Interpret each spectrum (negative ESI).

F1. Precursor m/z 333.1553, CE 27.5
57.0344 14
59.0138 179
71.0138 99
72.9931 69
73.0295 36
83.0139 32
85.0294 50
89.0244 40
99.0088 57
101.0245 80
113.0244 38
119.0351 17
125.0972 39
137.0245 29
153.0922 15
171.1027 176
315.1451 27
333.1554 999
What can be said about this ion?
C15H25O8-; most likely C15H26O8 as [M-H]-. No structure assigned. Estimated probability 0.96.
Fragment ions: 57.0344 C3H5O-; 59.0138 C2H3O2-; 71.0138 C3H3O2-; 72.9931 C2HO3-; 73.0295 C3H5O2-; 83.0139 C4H3O2-; 85.0294 C4H5O2-; 89.0244 C3H5O3-; 99.0088 C4H3O3-; 101.0245 C4H5O3-; 113.0244 C5H5O3-; 119.0351 C4H7O4-; 125.0972 C8H13O-; 137.0245 C7H5O3-; 153.0922 C9H13O2-; 171.1027 C9H15O3-; 315.1451 C15H23O7- loss of H2O; 333.1554 C15H25O8- (precursor)

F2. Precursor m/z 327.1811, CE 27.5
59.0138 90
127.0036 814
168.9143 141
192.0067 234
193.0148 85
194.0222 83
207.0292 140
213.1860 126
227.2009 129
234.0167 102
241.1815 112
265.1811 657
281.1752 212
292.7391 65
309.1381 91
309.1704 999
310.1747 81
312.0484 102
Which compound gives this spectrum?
Ion formula C17H27O6-; adduct and structure open. Estimated probability 1.00.
Fragment ions: 59.0138 C2H3O2-; 127.0036 C5H3O4-; 213.1860 C13H25O2-; 227.2009 C14H27O2- loss of C3O4; 241.1815 C14H25O3- loss of C3H2O3; 265.1811 C16H25O3- loss of CH2O3; 281.1752 C16H25O4- loss of CH2O2; 309.1704 C17H25O5- loss of H2O

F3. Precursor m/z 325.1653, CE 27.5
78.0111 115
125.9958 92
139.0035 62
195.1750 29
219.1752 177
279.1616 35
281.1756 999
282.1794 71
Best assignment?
C17H25O6-; most likely C17H26O6 as [M-H]-. No structure assigned. Estimated probability 0.93.
Fragment ions: 219.1752 C15H23O-; 281.1756 C16H25O4- loss of CO2

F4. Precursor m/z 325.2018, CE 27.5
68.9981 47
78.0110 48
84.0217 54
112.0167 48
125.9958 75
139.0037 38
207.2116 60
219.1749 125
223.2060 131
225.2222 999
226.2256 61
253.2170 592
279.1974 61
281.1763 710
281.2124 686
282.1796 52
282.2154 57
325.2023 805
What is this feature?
Ion formula C18H29O5-; adduct and structure open. Estimated probability 0.99.
Fragment ions: 68.9981 C3HO2-; 207.2116 C15H27-; 219.1749 C15H23O-; 223.2060 C15H27O-; 225.2222 C15H29O- loss of C3O4; 253.2170 C16H29O2- loss of C2O3; 279.1974 C17H27O3- loss of CH2O2; 281.1763 C16H25O4- loss of C2H4O; 281.2124 C17H29O3- loss of CO2; 325.2023 C18H29O5- (precursor)

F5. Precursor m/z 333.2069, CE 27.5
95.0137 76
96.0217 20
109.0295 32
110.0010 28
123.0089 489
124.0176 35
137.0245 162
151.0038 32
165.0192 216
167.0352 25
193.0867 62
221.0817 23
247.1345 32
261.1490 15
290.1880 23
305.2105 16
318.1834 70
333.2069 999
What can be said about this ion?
Ion formula C20H29O4-; adduct and structure open. Likely class: Organooxygen compounds. Estimated probability 1.00.
Fragment ions: 95.0137 C5H3O2-; 109.0295 C6H5O2-; 137.0245 C7H5O3-; 165.0192 C8H5O4-; 167.0352 C8H7O4-; 193.0867 C11H13O3-; 221.0817 C12H13O4-; 247.1345 C15H19O3- loss of C5H10O; 318.1834 C19H26O4-•; 333.2069 C20H29O4- (precursor)

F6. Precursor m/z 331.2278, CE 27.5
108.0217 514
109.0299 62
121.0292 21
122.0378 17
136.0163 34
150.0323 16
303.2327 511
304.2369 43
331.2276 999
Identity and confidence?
Ion formula C21H31O3-; adduct and structure open. Estimated probability 0.99.
Fragment ions: 108.0217 C6H4O2-•; 109.0299 C6H5O2-; 121.0292 C7H5O2-; 303.2327 C20H31O2- loss of CO; 331.2276 C21H31O3- (precursor)

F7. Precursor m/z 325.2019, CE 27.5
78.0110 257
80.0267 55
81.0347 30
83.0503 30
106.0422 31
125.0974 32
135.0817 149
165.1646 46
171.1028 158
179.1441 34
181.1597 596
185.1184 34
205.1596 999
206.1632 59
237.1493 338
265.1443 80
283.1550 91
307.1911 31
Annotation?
Ion formula C18H29O5-; adduct and structure open. Estimated probability 0.99.
Fragment ions: 135.0817 C9H11O-; 165.1646 C12H21-; 171.1028 C9H15O3-; 181.1597 C12H21O-; 205.1596 C14H21O-; 237.1493 C14H21O3- loss of C4H8O2; 265.1443 C15H21O4- loss of C3H8O; 283.1550 C15H23O5- loss of C3H6

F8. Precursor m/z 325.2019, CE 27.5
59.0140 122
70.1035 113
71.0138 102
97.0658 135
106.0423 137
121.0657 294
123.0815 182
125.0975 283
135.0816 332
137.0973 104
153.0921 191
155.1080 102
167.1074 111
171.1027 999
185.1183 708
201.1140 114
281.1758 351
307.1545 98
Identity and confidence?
Ion formula C18H29O5-; adduct and structure open. Estimated probability 1.00.
Fragment ions: 59.0140 C2H3O2-; 71.0138 C3H3O2-; 97.0658 C6H9O-; 106.0423 C7H6O-•; 121.0657 C8H9O-; 123.0815 C8H11O-; 125.0975 C8H13O-; 135.0816 C9H11O-; 137.0973 C9H13O-; 153.0921 C9H13O2-; 155.1080 C9H15O2-; 167.1074 C10H15O2-; 171.1027 C9H15O3-; 185.1183 C10H17O3-; 201.1140 C10H17O4-; 281.1758 C16H25O4- loss of C2H4O

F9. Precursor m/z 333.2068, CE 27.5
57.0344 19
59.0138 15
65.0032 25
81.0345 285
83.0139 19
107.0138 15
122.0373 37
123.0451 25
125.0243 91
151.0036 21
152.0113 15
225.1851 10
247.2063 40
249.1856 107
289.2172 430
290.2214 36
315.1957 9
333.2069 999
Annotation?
Ion formula C20H29O4-; adduct and structure open. Estimated probability 1.00.
Fragment ions: 57.0344 C3H5O-; 65.0032 C4HO-; 81.0345 C5H5O-; 83.0139 C4H3O2-; 123.0451 C7H7O2-; 125.0243 C6H5O3-; 247.2063 C17H27O- loss of C3H2O3; 249.1856 C16H25O2- loss of C4H4O2; 289.2172 C19H29O2- loss of CO2; 333.2069 C20H29O4- (precursor)

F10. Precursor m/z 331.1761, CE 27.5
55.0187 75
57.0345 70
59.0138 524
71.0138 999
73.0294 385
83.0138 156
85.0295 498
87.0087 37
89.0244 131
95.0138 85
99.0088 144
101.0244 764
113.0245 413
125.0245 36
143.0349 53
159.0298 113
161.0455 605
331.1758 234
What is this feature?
C16H27O7-; most likely C16H28O7 as [M-H]-. No structure assigned. Likely class: Prenol lipids. Estimated probability 0.98.
Fragment ions: 55.0187 C3H3O-; 57.0345 C3H5O-; 59.0138 C2H3O2-; 71.0138 C3H3O2-; 73.0294 C3H5O2-; 83.0138 C4H3O2-; 85.0295 C4H5O2-; 89.0244 C3H5O3-; 95.0138 C5H3O2-; 99.0088 C4H3O3-; 101.0244 C4H5O3-; 113.0245 C5H5O3-; 143.0349 C6H7O4-; 159.0298 C6H7O5-; 161.0455 C6H9O5-; 331.1758 C16H27O7- (precursor)

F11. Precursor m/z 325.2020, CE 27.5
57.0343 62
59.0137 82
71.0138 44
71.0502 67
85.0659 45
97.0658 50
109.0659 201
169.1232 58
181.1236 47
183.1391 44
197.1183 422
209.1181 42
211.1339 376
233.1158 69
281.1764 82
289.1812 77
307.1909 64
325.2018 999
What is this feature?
Ion formula C18H29O5-; adduct and structure open. Estimated probability 1.00.
Fragment ions: 57.0343 C3H5O-; 59.0137 C2H3O2-; 71.0138 C3H3O2-; 71.0502 C4H7O-; 85.0659 C5H9O-; 97.0658 C6H9O-; 109.0659 C7H9O-; 169.1232 C10H17O2-; 181.1236 C11H17O2-; 183.1391 C11H19O2-; 197.1183 C11H17O3-; 209.1181 C12H17O3-; 211.1339 C12H19O3-; 281.1764 C16H25O4- loss of C2H4O; 289.1812 C18H25O3- loss of 2 H2O; 307.1909 C18H27O4- loss of H2O; 325.2018 C18H29O5- (precursor)

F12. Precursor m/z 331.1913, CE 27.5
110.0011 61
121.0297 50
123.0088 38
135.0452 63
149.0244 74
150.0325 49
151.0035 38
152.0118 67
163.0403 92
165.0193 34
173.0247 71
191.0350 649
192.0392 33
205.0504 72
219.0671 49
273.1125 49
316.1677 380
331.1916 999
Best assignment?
C20H27O4-; most likely C20H28O4 as [M-H]-. No structure assigned. Estimated probability 1.00.
Fragment ions: 121.0297 C7H5O2-; 135.0452 C8H7O2-; 149.0244 C8H5O3-; 152.0118 C7H4O4-•; 163.0403 C9H7O3-; 165.0193 C8H5O4-; 191.0350 C10H7O4-; 205.0504 C11H9O4-; 219.0671 C12H11O4-; 273.1125 C16H17O4- loss of C4H10; 316.1677 C19H24O4-•; 331.1916 C20H27O4- (precursor)

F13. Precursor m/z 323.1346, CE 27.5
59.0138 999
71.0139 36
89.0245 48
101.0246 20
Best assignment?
Ion formula C13H23O9-; adduct and structure open. Estimated probability 1.00.
Fragment ions: 59.0138 C2H3O2-; 89.0245 C3H5O3-

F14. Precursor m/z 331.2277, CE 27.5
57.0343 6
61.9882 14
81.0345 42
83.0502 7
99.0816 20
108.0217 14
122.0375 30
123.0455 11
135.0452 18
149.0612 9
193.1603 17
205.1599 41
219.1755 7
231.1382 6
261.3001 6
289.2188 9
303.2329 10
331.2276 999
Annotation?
Ion formula C21H31O3-; adduct and structure open. Likely class: Phenols. Estimated probability 1.00.
Fragment ions: 57.0343 C3H5O-; 81.0345 C5H5O-; 83.0502 C5H7O-; 99.0816 C6H11O-; 108.0217 C6H4O2-•; 122.0375 C7H6O2-•; 123.0455 C7H7O2-; 135.0452 C8H7O2-; 149.0612 C9H9O2-; 193.1603 C13H21O-; 205.1599 C14H21O-; 219.1755 C15H23O-; 231.1382 C15H19O2-; 303.2329 C20H31O2- loss of CO; 331.2276 C21H31O3- (precursor)

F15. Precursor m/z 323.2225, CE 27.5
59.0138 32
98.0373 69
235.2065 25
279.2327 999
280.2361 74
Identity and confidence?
C19H31O4-; most likely C19H32O4 as [M-H]-. No structure assigned. Estimated probability 0.76.
Fragment ions: 279.2327 C18H31O2- loss of CO2

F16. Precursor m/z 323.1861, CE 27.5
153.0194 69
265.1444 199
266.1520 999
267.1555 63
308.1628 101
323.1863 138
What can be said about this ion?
Ion formula probably C18H27O5-. Estimated probability 0.73.
Fragment ions: 153.0194 C7H5O4-; 265.1444 C15H21O4- loss of C3H6O; 266.1520 C15H22O4-•; 308.1628 C17H24O5-•; 323.1863 C18H27O5- (precursor)

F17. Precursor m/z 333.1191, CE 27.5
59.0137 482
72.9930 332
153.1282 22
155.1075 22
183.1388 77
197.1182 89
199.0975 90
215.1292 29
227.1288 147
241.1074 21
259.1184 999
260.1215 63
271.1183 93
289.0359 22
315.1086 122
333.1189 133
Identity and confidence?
Ion formula C14H21O9-; adduct and structure open. Estimated probability 1.00.
Fragment ions: 59.0137 C2H3O2-; 72.9930 C2HO3-; 183.1388 C11H19O2-; 197.1182 C11H17O3-; 199.0975 C10H15O4-; 227.1288 C12H19O4-; 259.1184 C12H19O6- loss of C2H2O3; 271.1183 C13H19O6- loss of CH2O3; 315.1086 C14H19O8- loss of H2O; 333.1189 C14H21O9- (precursor)

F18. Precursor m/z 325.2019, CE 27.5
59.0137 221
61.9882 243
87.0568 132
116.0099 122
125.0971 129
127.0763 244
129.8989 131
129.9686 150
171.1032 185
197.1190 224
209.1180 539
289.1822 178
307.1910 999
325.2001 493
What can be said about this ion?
Ion formula C18H29O5-; adduct and structure open. Estimated probability 1.00.
Fragment ions: 59.0137 C2H3O2-; 125.0971 C8H13O-; 127.0763 C7H11O2-; 171.1032 C9H15O3-; 197.1190 C11H17O3-; 209.1180 C12H17O3-; 307.1910 C18H27O4- loss of H2O; 325.2001 C18H29O5- (precursor)

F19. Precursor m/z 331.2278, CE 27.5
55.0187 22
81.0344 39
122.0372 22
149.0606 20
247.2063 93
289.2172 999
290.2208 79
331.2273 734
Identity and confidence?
Ion formula C21H31O3-; adduct and structure open. Estimated probability 0.99.
Fragment ions: 247.2063 C17H27O- loss of C4H4O2; 289.2172 C19H29O2- loss of C2H2O; 331.2273 C21H31O3- (precursor)

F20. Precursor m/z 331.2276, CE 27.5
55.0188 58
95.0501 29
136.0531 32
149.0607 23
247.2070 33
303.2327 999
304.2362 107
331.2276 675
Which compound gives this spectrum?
Ion formula C21H31O3-; adduct and structure open. Estimated probability 0.99.
Fragment ions: 55.0188 C3H3O-; 303.2327 C20H31O2- loss of CO; 331.2276 C21H31O3- (precursor)

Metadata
Organism listed for the study: Ardisia japonica
Acquired on: Q Exactive
Data set: Reference metabolome of Ardisia japonica, several tissues, redundant spectra removed
